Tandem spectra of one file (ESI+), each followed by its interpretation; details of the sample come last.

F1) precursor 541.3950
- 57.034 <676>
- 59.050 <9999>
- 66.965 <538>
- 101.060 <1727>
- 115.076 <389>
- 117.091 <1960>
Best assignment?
Neutral formula C27H56O10 ([M+H]+); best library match PPG (9), SMILES CC(O)COC(C)COC(C)COC(C)COC(C)COC(C)COC(C)COC(C)COC(C)CO. (Organic oxygen compounds / Organooxygen compounds). RT 826 s.
Annotated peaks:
  m/z 57.034 C3H5O+
  m/z 59.050 C3H7O+
  m/z 115.076 C6H11O2+
  m/z 117.091 C6H13O2+

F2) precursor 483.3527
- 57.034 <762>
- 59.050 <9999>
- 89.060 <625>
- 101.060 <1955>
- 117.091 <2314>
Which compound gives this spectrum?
PPG (8), C24H50O9, [M+H]+, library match (level 2). SMILES CC(O)COC(C)COC(C)COC(C)COC(C)COC(C)COC(C)COC(C)CO A positional isomer or stereoisomer could give the same spectrum. Belongs to Organic oxygen compounds > Organooxygen compounds. RT 815 s.
Annotated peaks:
  m/z 57.034 C3H5O+
  m/z 59.050 C3H7O+
  m/z 117.091 C6H13O2+

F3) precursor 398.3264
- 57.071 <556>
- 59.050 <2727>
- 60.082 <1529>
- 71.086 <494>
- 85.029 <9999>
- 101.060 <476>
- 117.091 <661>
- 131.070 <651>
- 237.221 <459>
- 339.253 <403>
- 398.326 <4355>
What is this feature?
[M+H]+ of CAR 16:1, C23H43NO4 (rule-based lipid annotation). RT 824 s.
Annotated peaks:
  m/z 57.071 C4H9+
  m/z 59.050 C3H7O+
  m/z 60.082 C3H10N+
  m/z 71.086 C5H11+
  m/z 85.029 C4H5O2+
  m/z 101.060 C5H9O2+
  m/z 117.091 C6H13O2+
  m/z 131.070 C6H11O3+
  m/z 237.221 C16H29O+
  m/z 398.326 C23H44NO4+ precursor

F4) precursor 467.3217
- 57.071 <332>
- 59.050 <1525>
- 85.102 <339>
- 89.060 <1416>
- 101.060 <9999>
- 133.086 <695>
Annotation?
Composition C23H47O9+; not identified further. RT 811 s.
Annotated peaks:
  m/z 59.050 C3H7O+
  m/z 89.060 C4H9O2+
  m/z 101.060 C5H9O2+
  m/z 133.086 C6H13O3+

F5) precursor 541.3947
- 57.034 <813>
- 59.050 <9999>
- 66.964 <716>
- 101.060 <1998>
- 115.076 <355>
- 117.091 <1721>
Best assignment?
PPG (9), C27H56O10, [M+H]+, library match (level 2). SMILES CC(O)COC(C)COC(C)COC(C)COC(C)COC(C)COC(C)COC(C)COC(C)CO. Belongs to Organooxygen compounds. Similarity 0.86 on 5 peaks. RT 820 s.
Annotated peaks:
  m/z 57.034 C3H5O+
  m/z 59.050 C3H7O+
  m/z 115.076 C6H11O2+
  m/z 117.091 C6H13O2+

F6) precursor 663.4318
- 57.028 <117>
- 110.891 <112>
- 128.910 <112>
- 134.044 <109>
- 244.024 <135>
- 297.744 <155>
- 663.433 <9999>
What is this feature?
No annotation. RT 813 s.

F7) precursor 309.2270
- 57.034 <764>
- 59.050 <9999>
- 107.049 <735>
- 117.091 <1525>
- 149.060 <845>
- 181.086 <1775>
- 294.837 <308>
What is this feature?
Likely formula C15H32O6 ([M+H]+, ion C15H33O6+). Class: Organooxygen compounds. RT 826 s.
Annotated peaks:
  m/z 57.034 C3H5O+
  m/z 59.050 C3H7O+
  m/z 107.049 C7H7O+
  m/z 117.091 C6H13O2+
Chance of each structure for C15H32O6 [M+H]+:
  PPG (5), CC(O)COC(C)COC(C)COC(C)COC(C)CO 0.14
  CC(O)COCC(C)OC(C)COCC(C)OC(C)CO 0.05
  not listed 0.81

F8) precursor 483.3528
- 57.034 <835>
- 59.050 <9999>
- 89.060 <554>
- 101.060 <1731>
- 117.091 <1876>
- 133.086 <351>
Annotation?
C24H50O9, seen as [M+H]+. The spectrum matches PPG (8), CC(O)COC(C)COC(C)COC(C)COC(C)COC(C)COC(C)COC(C)CO (MSI level 2). (Organooxygen compounds). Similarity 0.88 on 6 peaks. RT 821 s.
Annotated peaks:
  m/z 57.034 C3H5O+
  m/z 59.050 C3H7O+
  m/z 117.091 C6H13O2+

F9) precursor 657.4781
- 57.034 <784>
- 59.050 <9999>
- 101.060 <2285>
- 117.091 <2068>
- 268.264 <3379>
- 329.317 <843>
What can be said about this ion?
Best structure, with high confidence: PPG (11), CC(O)COC(C)COC(C)COC(C)COC(C)COC(C)COC(C)COC(C)COC(C)COC(C)COC(C)CO (C33H68O12, [M+H]+). Class: Organooxygen compounds. RT 815 s.
Annotated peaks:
  m/z 57.034 C3H5O+
  m/z 59.050 C3H7O+
  m/z 101.060 C5H9O2+
  m/z 117.091 C6H13O2+
Chance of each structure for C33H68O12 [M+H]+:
  PPG (11), CC(O)COC(C)COC(C)COC(C)COC(C)COC(C)COC(C)COC(C)COC(C)COC(C)COC(C)CO 0.92
  not listed 0.08

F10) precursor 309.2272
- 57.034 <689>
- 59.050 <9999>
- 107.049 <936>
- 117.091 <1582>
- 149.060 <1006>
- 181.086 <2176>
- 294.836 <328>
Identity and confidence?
Likely formula C15H32O6 ([M+H]+, ion C15H33O6+). Class: Organooxygen compounds. RT 809 s.
Annotated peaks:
  m/z 57.034 C3H5O+
  m/z 59.050 C3H7O+
  m/z 107.049 C7H7O+
  m/z 117.091 C6H13O2+
Chance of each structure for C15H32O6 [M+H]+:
  PPG (5), CC(O)COC(C)COC(C)COC(C)COC(C)CO 0.14
  CC(O)COCC(C)OC(C)COCC(C)OC(C)CO 0.05
  not listed 0.81

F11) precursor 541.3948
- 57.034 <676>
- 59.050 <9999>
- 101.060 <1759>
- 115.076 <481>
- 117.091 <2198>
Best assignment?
Level 2: PPG (9) | C27H56O10 | [M+H]+ | C(OC(C)COC(C)COC(C)CO)C(C)OCC(C)OCC(C)OCC(C)OCC(C)OCC(C)O. (Organic oxygen compounds > Organooxygen compounds). RT 814 s.
Annotated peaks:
  m/z 57.034 C3H5O+
  m/z 59.050 C3H7O+
  m/z 115.076 C6H11O2+
  m/z 117.091 C6H13O2+

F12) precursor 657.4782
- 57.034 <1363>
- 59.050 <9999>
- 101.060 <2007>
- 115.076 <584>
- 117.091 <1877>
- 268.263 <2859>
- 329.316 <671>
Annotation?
Best structure, with high confidence: PPG (11), CC(O)COC(C)COC(C)COC(C)COC(C)COC(C)COC(C)COC(C)COC(C)COC(C)COC(C)CO (C33H68O12, [M+H]+). Class: Organooxygen compounds. RT 821 s.
Annotated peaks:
  m/z 57.034 C3H5O+
  m/z 59.050 C3H7O+
  m/z 101.060 C5H9O2+
  m/z 115.076 C6H11O2+
  m/z 117.091 C6H13O2+
Chance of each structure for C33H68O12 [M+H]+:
  PPG (11), CC(O)COC(C)COC(C)COC(C)COC(C)COC(C)COC(C)COC(C)COC(C)COC(C)COC(C)CO 0.92
  not listed 0.08

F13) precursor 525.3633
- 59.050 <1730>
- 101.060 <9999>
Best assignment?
Composition C26H53O10+; not identified further. RT 822 s.
Annotated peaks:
  m/z 59.050 C3H7O+
  m/z 101.060 C5H9O2+

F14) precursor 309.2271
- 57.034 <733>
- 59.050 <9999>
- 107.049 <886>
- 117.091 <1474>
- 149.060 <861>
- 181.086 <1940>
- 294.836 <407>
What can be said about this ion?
Likely formula C15H32O6 ([M+H]+, ion C15H33O6+). Class: Organooxygen compounds. RT 815 s.
Annotated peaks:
  m/z 57.034 C3H5O+
  m/z 59.050 C3H7O+
  m/z 107.049 C7H7O+
  m/z 117.091 C6H13O2+
Chance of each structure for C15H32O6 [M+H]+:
  PPG (5), CC(O)COC(C)COC(C)COC(C)COC(C)CO 0.14
  CC(O)COCC(C)OC(C)COCC(C)OC(C)CO 0.05
  not listed 0.81

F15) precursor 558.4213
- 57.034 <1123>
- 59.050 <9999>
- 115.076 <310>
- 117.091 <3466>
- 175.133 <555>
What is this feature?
PPG (9), CC(O)COC(C)COC(C)COC(C)COC(C)COC(C)COC(C)COC(C)COC(C)CO or a close isomer (C27H56O10, [M+NH4]+). Class: Organooxygen compounds. RT 812 s.
Annotated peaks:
  m/z 57.034 C3H5O+
  m/z 59.050 C3H7O+
  m/z 117.091 C6H13O2+
  m/z 175.133 C9H19O3+
Chance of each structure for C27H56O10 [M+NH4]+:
  PPG (9), CC(O)COC(C)COC(C)COC(C)COC(C)COC(C)COC(C)COC(C)COC(C)CO 0.49
  not listed 0.51

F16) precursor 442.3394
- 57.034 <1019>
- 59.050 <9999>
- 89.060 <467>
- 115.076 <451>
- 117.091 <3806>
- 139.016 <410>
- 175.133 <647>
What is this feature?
PPG (7), CC(O)COC(C)COC(C)COC(C)COC(C)COC(C)COC(C)CO or a close isomer (C21H44O8, [M+NH4]+). Class: Organooxygen compounds. RT 813 s.
Annotated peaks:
  m/z 57.034 C3H5O+
  m/z 59.050 C3H7O+
  m/z 89.060 C4H9O2+
  m/z 115.076 C6H11O2+
  m/z 117.091 C6H13O2+
  m/z 175.133 C9H19O3+
Chance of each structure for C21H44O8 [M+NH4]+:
  PPG (7), CC(O)COC(C)COC(C)COC(C)COC(C)COC(C)COC(C)CO 0.34
  CC(O)COCC(C)OCC(C)OCC(C)OCC(C)OCC(C)OCC(C)O 0.06
  not listed 0.60

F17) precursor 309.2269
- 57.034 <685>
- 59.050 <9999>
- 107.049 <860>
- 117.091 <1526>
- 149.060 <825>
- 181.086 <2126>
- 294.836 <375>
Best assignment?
Likely formula C15H32O6 ([M+H]+, ion C15H33O6+). Class: Organooxygen compounds. RT 820 s.
Annotated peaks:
  m/z 57.034 C3H5O+
  m/z 59.050 C3H7O+
  m/z 107.049 C7H7O+
  m/z 117.091 C6H13O2+
Chance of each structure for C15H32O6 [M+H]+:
  PPG (5), CC(O)COC(C)COC(C)COC(C)COC(C)CO 0.14
  CC(O)COCC(C)OC(C)COCC(C)OC(C)CO 0.05
  not listed 0.81

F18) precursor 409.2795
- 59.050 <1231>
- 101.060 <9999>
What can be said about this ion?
Composition C20H41O8+; not identified further. RT 823 s.
Annotated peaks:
  m/z 59.050 C3H7O+
  m/z 101.060 C5H9O2+
Chance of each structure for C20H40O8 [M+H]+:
  CC(=O)OCC(C)OCC(C)OCC(C)OCC(C)OCC(C)OCC(C)O (in silico) 0.11
  CC(=O)OC(C)COC(C)COC(C)COC(C)COC(C)COC(C)CO (in silico) 0.08
  not listed 0.81

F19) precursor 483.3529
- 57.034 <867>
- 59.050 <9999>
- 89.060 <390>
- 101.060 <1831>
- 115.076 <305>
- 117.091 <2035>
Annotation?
PPG (8), C24H50O9, [M+H]+, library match (level 2). SMILES O(CC(C)OCC(C)OCC(C)OCC(C)OCC(C)O)C(C)COC(C)COC(C)CO. Class: Organic oxygen compounds / Organooxygen compounds. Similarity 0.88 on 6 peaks. RT 810 s.
Annotated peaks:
  m/z 57.034 C3H5O+
  m/z 59.050 C3H7O+
  m/z 115.076 C6H11O2+
  m/z 117.091 C6H13O2+

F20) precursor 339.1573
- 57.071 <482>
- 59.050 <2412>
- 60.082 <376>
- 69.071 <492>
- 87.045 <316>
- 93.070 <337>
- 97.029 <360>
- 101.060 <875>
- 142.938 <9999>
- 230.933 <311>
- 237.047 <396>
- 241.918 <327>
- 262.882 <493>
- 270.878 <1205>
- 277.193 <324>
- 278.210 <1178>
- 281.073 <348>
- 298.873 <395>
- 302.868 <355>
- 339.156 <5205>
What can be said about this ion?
Unassigned. RT 817 s.

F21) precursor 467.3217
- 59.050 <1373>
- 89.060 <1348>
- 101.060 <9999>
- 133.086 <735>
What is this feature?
Composition C23H47O9+; not identified further. RT 824 s.
Annotated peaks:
  m/z 59.050 C3H7O+
  m/z 89.060 C4H9O2+
  m/z 101.060 C5H9O2+
  m/z 133.086 C6H13O3+

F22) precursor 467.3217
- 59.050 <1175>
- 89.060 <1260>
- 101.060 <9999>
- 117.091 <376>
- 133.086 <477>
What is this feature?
Composition C23H47O9+; not identified further. RT 818 s.
Annotated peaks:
  m/z 59.050 C3H7O+
  m/z 89.060 C4H9O2+
  m/z 101.060 C5H9O2+
  m/z 133.086 C6H13O3+

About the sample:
Source: Bathymodiolus brooksi
Acquired on: Q Exactive
Preparation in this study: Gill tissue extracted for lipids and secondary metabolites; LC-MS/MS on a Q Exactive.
Material: gill tissue
Study: Bathymodiolus comp
Keywords: metabolomics
